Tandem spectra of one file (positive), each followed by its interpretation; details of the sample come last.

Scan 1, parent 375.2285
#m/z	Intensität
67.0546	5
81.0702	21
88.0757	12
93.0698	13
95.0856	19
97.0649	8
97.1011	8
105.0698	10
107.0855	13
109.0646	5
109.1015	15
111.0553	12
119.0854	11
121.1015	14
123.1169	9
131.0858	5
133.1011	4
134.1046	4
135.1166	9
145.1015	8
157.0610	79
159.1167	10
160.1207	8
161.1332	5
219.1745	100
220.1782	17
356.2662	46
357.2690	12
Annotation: The ion is C24H32NaO2+. This ion alone may not settle the call. Retention 3.5 min.
Fragment ions: 67.0546: C5H7+; 81.0702: C6H9+; 93.0698: C7H9+; 95.0856: C7H11+; 97.0649: C6H9O+; 97.1011: C7H13+; 105.0698: C8H9+; 107.0855: C8H11+; 109.0646: C7H9O+; 109.1015: C8H13+; 119.0854: C9H11+; 123.1169: C9H15+; 131.0858: C10H11+; 135.1166: C10H15+; 145.1015: C11H13+; 159.1167: C12H15+; 161.1332: C12H17+; 219.1745: C15H23O+

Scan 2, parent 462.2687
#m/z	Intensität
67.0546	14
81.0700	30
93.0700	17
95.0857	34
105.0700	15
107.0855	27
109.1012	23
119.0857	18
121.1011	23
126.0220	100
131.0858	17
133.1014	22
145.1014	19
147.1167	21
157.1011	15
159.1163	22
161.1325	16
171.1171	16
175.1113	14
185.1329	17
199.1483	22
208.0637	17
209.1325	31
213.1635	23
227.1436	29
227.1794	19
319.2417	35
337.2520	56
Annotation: Ion formula probably C26H40NO4S+. Retention 3.5 min.
Fragment ions: 67.0546: C5H7+; 81.0700: C6H9+; 93.0700: C7H9+; 95.0857: C7H11+; 105.0700: C8H9+; 107.0855: C8H11+; 109.1012: C8H13+; 119.0857: C9H11+; 126.0220: C2H8NO3S+; 131.0858: C10H11+; 145.1014: C11H13+; 147.1167: C11H15+; 157.1011: C12H13+; 159.1163: C12H15+; 161.1325: C12H17+; 171.1171: C13H15+; 175.1113: C12H15O+; 185.1329: C14H17+; 199.1483: C15H19+; 208.0637: C7H14NO4S+; 209.1325: C16H17+; 213.1635: C16H21+; 227.1436: C16H19O+; 227.1794: C17H23+; 319.2417: C24H31+; 337.2520: C24H33O+

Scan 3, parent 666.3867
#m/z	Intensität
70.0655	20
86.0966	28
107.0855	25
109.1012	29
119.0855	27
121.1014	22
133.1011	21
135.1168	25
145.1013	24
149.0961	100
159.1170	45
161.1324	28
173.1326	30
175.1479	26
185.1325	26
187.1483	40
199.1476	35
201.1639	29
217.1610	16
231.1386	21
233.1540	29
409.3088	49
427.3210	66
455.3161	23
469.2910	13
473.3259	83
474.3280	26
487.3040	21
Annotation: The ion is C35H56NO11+. Retention 3.5 min.
Fragment ions: 107.0855: C8H11+; 109.1012: C8H13+; 119.0855: C9H11+; 135.1168: C10H15+; 145.1013: C11H13+; 149.0961: C10H13O+; 159.1170: C12H15+; 161.1324: C12H17+; 173.1326: C13H17+; 175.1479: C13H19+; 185.1325: C14H17+; 187.1483: C14H19+; 199.1476: C15H19+; 201.1639: C15H21+; 231.1386: C15H19O2+; 233.1540: C15H21O2+; 409.3088: C28H41O2+; 427.3210: C28H43O3+; 455.3161: C29H43O4+; 473.3259: C29H45O5+; 487.3040: C29H43O6+

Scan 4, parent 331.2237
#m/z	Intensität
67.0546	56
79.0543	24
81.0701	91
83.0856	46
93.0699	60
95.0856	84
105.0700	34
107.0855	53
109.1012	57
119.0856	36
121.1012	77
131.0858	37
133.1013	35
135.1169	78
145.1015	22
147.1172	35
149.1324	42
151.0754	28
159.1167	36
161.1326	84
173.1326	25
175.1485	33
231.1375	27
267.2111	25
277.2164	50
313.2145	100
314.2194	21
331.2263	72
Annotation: The ion is C21H31O3+. Retention 3.6 min.
Fragment ions: 67.0546: C5H7+; 79.0543: C6H7+; 81.0701: C6H9+; 83.0856: C6H11+; 93.0699: C7H9+; 95.0856: C7H11+; 105.0700: C8H9+; 107.0855: C8H11+; 109.1012: C8H13+; 119.0856: C9H11+; 131.0858: C10H11+; 135.1169: C10H15+; 145.1015: C11H13+; 147.1172: C11H15+; 149.1324: C11H17+; 151.0754: C9H11O2+; 159.1167: C12H15+; 161.1326: C12H17+; 173.1326: C13H17+; 175.1485: C13H19+; 231.1375: C15H19O2+; 267.2111: C20H27+ loss of CH2O2 + H2O; 277.2164: C18H29O2+ loss of C3H2O; 313.2145: C21H29O2+ loss of H2O; 331.2263: C21H31O3+ (precursor)

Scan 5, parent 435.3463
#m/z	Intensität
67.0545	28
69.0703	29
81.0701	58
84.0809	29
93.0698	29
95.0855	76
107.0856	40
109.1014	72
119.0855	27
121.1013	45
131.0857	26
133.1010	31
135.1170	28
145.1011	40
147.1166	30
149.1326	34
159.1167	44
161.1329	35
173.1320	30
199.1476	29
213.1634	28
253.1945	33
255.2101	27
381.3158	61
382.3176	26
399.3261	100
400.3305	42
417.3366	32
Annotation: The ion is best explained as C27H47O4+. Retention 3.8 min.
Fragment ions: 67.0545: C5H7+; 69.0703: C5H9+; 81.0701: C6H9+; 93.0698: C7H9+; 95.0855: C7H11+; 107.0856: C8H11+; 109.1014: C8H13+; 119.0855: C9H11+; 131.0857: C10H11+; 135.1170: C10H15+; 145.1011: C11H13+; 147.1166: C11H15+; 149.1326: C11H17+; 159.1167: C12H15+; 161.1329: C12H17+; 173.1320: C13H17+; 199.1476: C15H19+; 213.1634: C16H21+; 381.3158: C27H41O+ loss of 3 H2O; 399.3261: C27H43O2+ loss of 2 H2O; 417.3366: C27H45O3+ loss of H2O

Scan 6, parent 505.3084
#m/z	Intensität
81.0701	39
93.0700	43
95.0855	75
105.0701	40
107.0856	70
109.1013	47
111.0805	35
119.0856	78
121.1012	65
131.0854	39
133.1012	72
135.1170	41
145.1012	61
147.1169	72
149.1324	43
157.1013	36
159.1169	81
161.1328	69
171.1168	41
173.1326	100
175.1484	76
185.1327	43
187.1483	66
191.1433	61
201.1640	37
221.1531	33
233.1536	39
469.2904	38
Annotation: The ion is best explained as C30H46ClO4+. Retention 3.9 min.
Fragment ions: 81.0701: C6H9+; 93.0700: C7H9+; 95.0855: C7H11+; 105.0701: C8H9+; 107.0856: C8H11+; 109.1013: C8H13+; 111.0805: C7H11O+; 119.0856: C9H11+; 131.0854: C10H11+; 135.1170: C10H15+; 145.1012: C11H13+; 147.1169: C11H15+; 149.1324: C11H17+; 157.1013: C12H13+; 159.1169: C12H15+; 161.1328: C12H17+; 171.1168: C13H15+; 173.1326: C13H17+; 175.1484: C13H19+; 185.1327: C14H17+; 187.1483: C14H19+; 191.1433: C13H19O+; 201.1640: C15H21+; 221.1531: C14H21O2+; 233.1536: C15H21O2+

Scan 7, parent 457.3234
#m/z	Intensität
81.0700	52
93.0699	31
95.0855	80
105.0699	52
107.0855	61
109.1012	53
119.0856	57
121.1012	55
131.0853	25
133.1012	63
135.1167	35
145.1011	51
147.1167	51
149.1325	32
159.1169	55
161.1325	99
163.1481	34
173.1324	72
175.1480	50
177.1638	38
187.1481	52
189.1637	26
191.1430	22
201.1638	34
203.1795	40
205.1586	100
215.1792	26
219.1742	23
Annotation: Formula C31H40N2O ([M+H]+), rings plus double bonds: 13. No structure assigned. Retention 4.0 min.
Fragment ions: 81.0700: C6H9+; 93.0699: C7H9+; 95.0855: C7H11+; 105.0699: C8H9+; 107.0855: C8H11+; 109.1012: C8H13+; 119.0856: C9H11+; 131.0853: C10H11+; 135.1167: C10H15+; 145.1011: C11H13+; 147.1167: C11H15+; 149.1325: C11H17+; 159.1169: C12H15+; 161.1325: C12H17+; 163.1481: C12H19+; 173.1324: C13H17+; 175.1480: C13H19+; 177.1638: C13H21+; 187.1481: C14H19+; 189.1637: C14H21+; 191.1430: C13H19O+; 201.1638: C15H21+; 203.1795: C15H23+; 205.1586: C14H21O+; 215.1792: C16H23+; 219.1742: C15H23O+

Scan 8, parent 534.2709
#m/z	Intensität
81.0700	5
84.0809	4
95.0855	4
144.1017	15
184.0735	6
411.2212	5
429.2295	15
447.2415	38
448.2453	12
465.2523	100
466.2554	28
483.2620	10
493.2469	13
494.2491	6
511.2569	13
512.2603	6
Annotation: No annotation. Retention 4.1 min.

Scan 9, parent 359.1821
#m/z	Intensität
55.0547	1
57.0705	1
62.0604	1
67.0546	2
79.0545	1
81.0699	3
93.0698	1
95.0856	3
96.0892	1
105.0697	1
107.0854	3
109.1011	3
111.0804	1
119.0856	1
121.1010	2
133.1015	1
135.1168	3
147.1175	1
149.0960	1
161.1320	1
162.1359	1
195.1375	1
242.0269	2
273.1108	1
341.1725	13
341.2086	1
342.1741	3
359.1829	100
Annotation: C19H28NaO5+; most likely C19H28O5 as [M+Na]+. No structure assigned. Retention 4.3 min.
Fragment ions: 55.0547: C4H7+; 57.0705: C4H9+; 67.0546: C5H7+; 79.0545: C6H7+; 81.0699: C6H9+; 93.0698: C7H9+; 95.0856: C7H11+; 105.0697: C8H9+; 107.0854: C8H11+; 109.1011: C8H13+; 111.0804: C7H11O+; 119.0856: C9H11+; 135.1168: C10H15+; 147.1175: C11H15+; 149.0960: C10H13O+; 161.1320: C12H17+; 195.1375: C12H19O2+; 341.1725: C19H26NaO4+ loss of H2O; 359.1829: C19H28NaO5+ (precursor)

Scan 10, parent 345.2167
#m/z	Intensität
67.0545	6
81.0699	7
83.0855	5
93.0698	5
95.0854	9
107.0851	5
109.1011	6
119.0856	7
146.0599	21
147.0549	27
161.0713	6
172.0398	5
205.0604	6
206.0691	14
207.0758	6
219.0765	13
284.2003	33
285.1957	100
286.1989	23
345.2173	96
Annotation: C20H29N2O3+; most likely C20H28N2O3 as [M+H]+. No structure assigned. Retention 4.4 min.
Fragment ions: 67.0545: C5H7+; 81.0699: C6H9+; 83.0855: C6H11+; 93.0698: C7H9+; 95.0854: C7H11+; 107.0851: C8H11+; 109.1011: C8H13+; 119.0856: C9H11+; 146.0599: C9H8NO+; 147.0549: C8H7N2O+; 161.0713: C9H9N2O+; 172.0398: C10H6NO2+; 205.0604: C10H9N2O3+; 206.0691: C10H10N2O3+•; 207.0758: C10H11N2O3+; 219.0765: C11H11N2O3+; 284.2003: C19H26NO+ loss of CH3NO2; 285.1957: C18H25N2O+ loss of C2H4O2; 345.2173: C20H29N2O3+ (precursor)

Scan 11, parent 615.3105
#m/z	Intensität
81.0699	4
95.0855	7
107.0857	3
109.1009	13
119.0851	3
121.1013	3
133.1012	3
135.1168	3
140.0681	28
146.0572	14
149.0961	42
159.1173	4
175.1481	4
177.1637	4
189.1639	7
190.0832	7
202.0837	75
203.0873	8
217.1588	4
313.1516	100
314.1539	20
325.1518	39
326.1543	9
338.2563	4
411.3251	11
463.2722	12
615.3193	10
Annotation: C33H44N4NaO6+; most likely C33H44N4O6 as [M+Na]+. No structure assigned. Retention 4.4 min.
Fragment ions: 95.0855: C7H11+; 109.1009: C8H13+; 140.0681: C5H11NNaO2+; 146.0572: C7H9NNaO+; 149.0961: C10H13O+; 159.1173: C12H15+; 177.1637: C13H21+; 189.1639: C14H21+; 202.0837: C10H13NNaO2+; 217.1588: C15H21O+; 338.2563: C20H33N3Na+; 615.3193: C33H44N4NaO6+ (precursor)
Chance of each structure for C33H44N4O6 [M+Na]+: 0.50 Urobilinogen, CCC1=C(C)C(Cc2[nH]c(Cc3[nH]c(CC4NC(=O)C(C)=C4CC)c(C)c3CCC(=O)O)c(CCC(=O)O)c2C)NC1=O; 0.08 CCC1=C(C)C(Cc2[nH]c(Cc3[nH]c(CC4NC(=O)C(CC)=C4C)c(C)c3CCC(=O)O)c(CCC(=O)O)c2C)NC1=O; 0.42 other

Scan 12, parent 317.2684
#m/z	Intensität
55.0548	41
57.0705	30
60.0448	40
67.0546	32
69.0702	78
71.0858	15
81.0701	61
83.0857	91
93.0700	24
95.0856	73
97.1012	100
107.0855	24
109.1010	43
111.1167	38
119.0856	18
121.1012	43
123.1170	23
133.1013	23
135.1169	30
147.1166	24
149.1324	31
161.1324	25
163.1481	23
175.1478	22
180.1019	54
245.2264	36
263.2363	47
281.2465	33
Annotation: C18H37O4+; most likely C18H36O4 as [M+H]+. No structure assigned. Retention 4.5 min.
Fragment ions: 55.0548: C4H7+; 57.0705: C4H9+; 67.0546: C5H7+; 69.0702: C5H9+; 71.0858: C5H11+; 81.0701: C6H9+; 83.0857: C6H11+; 93.0700: C7H9+; 95.0856: C7H11+; 97.1012: C7H13+; 107.0855: C8H11+; 109.1010: C8H13+; 111.1167: C8H15+; 119.0856: C9H11+; 123.1170: C9H15+; 135.1169: C10H15+; 147.1166: C11H15+; 149.1324: C11H17+; 161.1324: C12H17+; 163.1481: C12H19+; 245.2264: C18H29+ loss of H8O4; 263.2363: C18H31O+ loss of 3 H2O; 281.2465: C18H33O2+ loss of 2 H2O

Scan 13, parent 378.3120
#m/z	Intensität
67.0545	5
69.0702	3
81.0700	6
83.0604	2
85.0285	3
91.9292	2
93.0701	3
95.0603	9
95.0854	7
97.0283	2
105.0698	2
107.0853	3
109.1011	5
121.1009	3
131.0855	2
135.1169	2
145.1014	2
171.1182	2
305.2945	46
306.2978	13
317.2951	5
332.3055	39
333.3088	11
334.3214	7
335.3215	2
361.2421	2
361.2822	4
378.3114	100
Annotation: C22H40N3O2+; most likely C22H39N3O2 as [M+H]+. No structure assigned. Retention 4.6 min.
Fragment ions: 67.0545: C5H7+; 69.0702: C5H9+; 81.0700: C6H9+; 83.0604: C4H7N2+; 85.0285: C4H5O2+; 93.0701: C7H9+; 95.0603: C5H7N2+; 95.0854: C7H11+; 107.0853: C8H11+; 109.1011: C8H13+; 135.1169: C10H15+; 145.1014: C11H13+; 305.2945: C20H37N2+ loss of C2H3NO2; 317.2951: C21H37N2+ loss of CH3NO2; 332.3055: C21H38N3+ loss of CH2O2; 334.3214: C21H40N3+ loss of CO2; 378.3114: C22H40N3O2+ (precursor)

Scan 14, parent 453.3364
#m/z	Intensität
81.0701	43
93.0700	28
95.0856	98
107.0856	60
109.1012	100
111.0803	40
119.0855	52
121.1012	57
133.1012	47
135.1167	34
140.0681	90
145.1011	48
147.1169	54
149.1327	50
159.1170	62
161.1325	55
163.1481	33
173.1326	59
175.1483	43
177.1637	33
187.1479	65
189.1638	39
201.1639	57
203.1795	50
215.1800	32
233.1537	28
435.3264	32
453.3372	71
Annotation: The ion is C30H45O3+. Retention 4.6 min.
Fragment ions: 81.0701: C6H9+; 93.0700: C7H9+; 95.0856: C7H11+; 107.0856: C8H11+; 109.1012: C8H13+; 111.0803: C7H11O+; 119.0855: C9H11+; 135.1167: C10H15+; 145.1011: C11H13+; 147.1169: C11H15+; 149.1327: C11H17+; 159.1170: C12H15+; 161.1325: C12H17+; 163.1481: C12H19+; 173.1326: C13H17+; 175.1483: C13H19+; 177.1637: C13H21+; 187.1479: C14H19+; 189.1638: C14H21+; 201.1639: C15H21+; 203.1795: C15H23+; 215.1800: C16H23+; 233.1537: C15H21O2+; 435.3264: C30H43O2+ loss of H2O; 453.3372: C30H45O3+ (precursor)

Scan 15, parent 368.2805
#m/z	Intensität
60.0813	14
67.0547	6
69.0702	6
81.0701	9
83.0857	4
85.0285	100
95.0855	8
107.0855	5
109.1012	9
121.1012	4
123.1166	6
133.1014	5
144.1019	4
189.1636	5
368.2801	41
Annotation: The ion is C21H38NO4+. Retention 4.6 min.
Fragment ions: 60.0813: C3H10N+; 67.0547: C5H7+; 69.0702: C5H9+; 81.0701: C6H9+; 83.0857: C6H11+; 85.0285: C4H5O2+; 95.0855: C7H11+; 107.0855: C8H11+; 109.1012: C8H13+; 123.1166: C9H15+; 189.1636: C14H21+; 368.2801: C21H38NO4+ (precursor)

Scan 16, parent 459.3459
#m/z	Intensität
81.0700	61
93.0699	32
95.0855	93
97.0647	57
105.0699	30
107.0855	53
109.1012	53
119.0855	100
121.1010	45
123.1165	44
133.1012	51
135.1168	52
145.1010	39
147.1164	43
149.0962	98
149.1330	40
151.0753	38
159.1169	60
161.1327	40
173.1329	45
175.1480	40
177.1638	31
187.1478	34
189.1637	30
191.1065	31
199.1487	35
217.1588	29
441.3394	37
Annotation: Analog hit: a known compound | CC(C(O)C=CC(C)(C)O)C1CCC2(C)C3C(=O)C=C4C(CCC(O)C4(C)C)C3(C)CCC12C | [M+H]+ | delta -14.0157 | -CH2. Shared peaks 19, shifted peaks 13. Ion C29H47O4+, neutral C29H46O4. The formula is firmer than the structure. Retention 4.8 min.
Fragment ions: 81.0700: C6H9+; 93.0699: C7H9+; 95.0855: C7H11+; 97.0647: C6H9O+; 105.0699: C8H9+; 107.0855: C8H11+; 109.1012: C8H13+; 119.0855: C9H11+; 123.1165: C9H15+; 135.1168: C10H15+; 145.1010: C11H13+; 147.1164: C11H15+; 149.0962: C10H13O+; 149.1330: C11H17+; 159.1169: C12H15+; 161.1327: C12H17+; 173.1329: C13H17+; 175.1480: C13H19+; 187.1478: C14H19+; 189.1637: C14H21+; 199.1487: C15H19+; 217.1588: C15H21O+

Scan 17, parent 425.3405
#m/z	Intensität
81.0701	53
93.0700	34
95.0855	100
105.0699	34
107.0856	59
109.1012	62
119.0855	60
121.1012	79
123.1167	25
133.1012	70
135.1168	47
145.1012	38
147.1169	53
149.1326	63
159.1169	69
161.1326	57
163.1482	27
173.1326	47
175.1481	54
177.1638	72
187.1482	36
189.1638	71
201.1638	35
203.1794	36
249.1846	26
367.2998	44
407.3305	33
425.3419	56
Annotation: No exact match. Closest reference: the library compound, CC(=CCCC(C)C1CCC2(C)C3=CCC4C(C)(C)C(=O)CCC4(C)C3CCC12C)C(=O)O ([M+H]+ 455.3520), shifted by -30.0106 (-CH2O). 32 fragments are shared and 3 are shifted. Formula C29H44O2, [M+H]+. The link is tentative. Retention 4.9 min.
Fragment ions: 81.0701: C6H9+; 93.0700: C7H9+; 95.0855: C7H11+; 105.0699: C8H9+; 107.0856: C8H11+; 109.1012: C8H13+; 119.0855: C9H11+; 123.1167: C9H15+; 135.1168: C10H15+; 145.1012: C11H13+; 147.1169: C11H15+; 149.1326: C11H17+; 159.1169: C12H15+; 161.1326: C12H17+; 163.1482: C12H19+; 173.1326: C13H17+; 175.1481: C13H19+; 177.1638: C13H21+; 187.1482: C14H19+; 189.1638: C14H21+; 201.1638: C15H21+; 203.1794: C15H23+; 249.1846: C16H25O2+; 407.3305: C29H43O+ loss of H2O; 425.3419: C29H45O2+ (precursor)

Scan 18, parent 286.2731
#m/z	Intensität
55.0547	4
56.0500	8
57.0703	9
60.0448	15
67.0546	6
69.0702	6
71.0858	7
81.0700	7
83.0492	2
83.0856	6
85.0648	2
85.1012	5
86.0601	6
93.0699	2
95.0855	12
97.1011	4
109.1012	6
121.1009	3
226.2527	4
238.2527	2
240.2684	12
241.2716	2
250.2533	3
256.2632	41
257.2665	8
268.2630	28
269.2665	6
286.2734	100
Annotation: C17H36NO2+; most likely C17H35NO2 as [M+H]+. No structure assigned. Retention 5.0 min.
Fragment ions: 55.0547: C4H7+; 56.0500: C3H6N+; 57.0703: C4H9+; 60.0448: C2H6NO+; 67.0546: C5H7+; 69.0702: C5H9+; 71.0858: C5H11+; 81.0700: C6H9+; 83.0492: C5H7O+; 83.0856: C6H11+; 85.0648: C5H9O+; 85.1012: C6H13+; 86.0601: C4H8NO+; 93.0699: C7H9+; 95.0855: C7H11+; 97.1011: C7H13+; 109.1012: C8H13+; 226.2527: C15H32N+ loss of C2H4O2; 238.2527: C16H32N+ loss of CH4O2; 240.2684: C16H34N+ loss of CH2O2; 250.2533: C17H32N+ loss of 2 H2O; 256.2632: C16H34NO+ loss of CH2O; 268.2630: C17H34NO+ loss of H2O; 286.2734: C17H36NO2+ (precursor)

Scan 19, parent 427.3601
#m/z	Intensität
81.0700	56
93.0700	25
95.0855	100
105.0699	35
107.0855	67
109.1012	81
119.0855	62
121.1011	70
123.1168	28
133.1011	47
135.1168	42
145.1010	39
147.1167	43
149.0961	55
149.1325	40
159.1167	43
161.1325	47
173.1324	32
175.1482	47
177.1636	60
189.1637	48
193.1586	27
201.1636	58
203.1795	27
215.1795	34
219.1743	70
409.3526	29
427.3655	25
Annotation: The ion is C29H47O2+. Retention 5.0 min.
Fragment ions: 81.0700: C6H9+; 93.0700: C7H9+; 95.0855: C7H11+; 105.0699: C8H9+; 107.0855: C8H11+; 109.1012: C8H13+; 119.0855: C9H11+; 123.1168: C9H15+; 135.1168: C10H15+; 145.1010: C11H13+; 147.1167: C11H15+; 149.0961: C10H13O+; 149.1325: C11H17+; 159.1167: C12H15+; 161.1325: C12H17+; 173.1324: C13H17+; 175.1482: C13H19+; 177.1636: C13H21+; 189.1637: C14H21+; 193.1586: C13H21O+; 201.1636: C15H21+; 203.1795: C15H23+; 215.1795: C16H23+; 219.1743: C15H23O+

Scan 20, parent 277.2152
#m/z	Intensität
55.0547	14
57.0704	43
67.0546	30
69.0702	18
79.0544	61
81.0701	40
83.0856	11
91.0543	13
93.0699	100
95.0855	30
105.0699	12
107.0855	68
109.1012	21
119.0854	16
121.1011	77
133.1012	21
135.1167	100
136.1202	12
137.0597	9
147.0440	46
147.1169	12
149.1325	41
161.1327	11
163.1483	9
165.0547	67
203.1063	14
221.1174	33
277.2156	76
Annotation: FA 18:3;O, C18H30O3, [M+H-H2O]+ (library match). Retention 5.0 min.
Fragment ions: 55.0547: C4H7+; 57.0704: C4H9+; 67.0546: C5H7+; 69.0702: C5H9+; 79.0544: C6H7+; 81.0701: C6H9+; 83.0856: C6H11+; 91.0543: C7H7+; 93.0699: C7H9+; 95.0855: C7H11+; 105.0699: C8H9+; 107.0855: C8H11+; 109.1012: C8H13+; 119.0854: C9H11+; 135.1167: C10H15+; 137.0597: C8H9O2+; 147.1169: C11H15+; 149.1325: C11H17+; 161.1327: C12H17+; 163.1483: C12H19+; 277.2156: C18H29O2+ (precursor)

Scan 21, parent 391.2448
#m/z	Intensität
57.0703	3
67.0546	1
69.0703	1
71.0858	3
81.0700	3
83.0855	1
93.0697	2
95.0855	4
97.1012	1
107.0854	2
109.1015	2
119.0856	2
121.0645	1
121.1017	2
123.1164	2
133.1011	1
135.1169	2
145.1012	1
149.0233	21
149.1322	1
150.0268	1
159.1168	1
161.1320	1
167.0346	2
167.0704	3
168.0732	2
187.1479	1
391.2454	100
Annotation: C21H36NaO5+; most likely C21H36O5 as [M+Na]+. No structure assigned. Retention 5.1 min.
Fragment ions: 57.0703: C4H9+; 67.0546: C5H7+; 69.0703: C5H9+; 71.0858: C5H11+; 81.0700: C6H9+; 83.0855: C6H11+; 93.0697: C7H9+; 95.0855: C7H11+; 97.1012: C7H13+; 107.0854: C8H11+; 109.1015: C8H13+; 119.0856: C9H11+; 121.0645: C8H9O+; 123.1164: C9H15+; 135.1169: C10H15+; 145.1012: C11H13+; 149.0233: C8H5O3+; 149.1322: C11H17+; 159.1168: C12H15+; 161.1320: C12H17+; 167.0346: C8H7O4+; 167.0704: C9H11O3+; 187.1479: C14H19+; 391.2454: C21H36NaO5+ (precursor)

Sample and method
Species: Mus musculus
MS platform: Q Exactive
Preparation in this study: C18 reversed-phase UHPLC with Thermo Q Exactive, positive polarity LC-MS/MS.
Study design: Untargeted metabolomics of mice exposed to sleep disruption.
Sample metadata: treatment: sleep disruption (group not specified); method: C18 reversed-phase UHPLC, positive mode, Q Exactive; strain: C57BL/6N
Dataset: ONR MouseStudy
Keywords: Sleep disruption
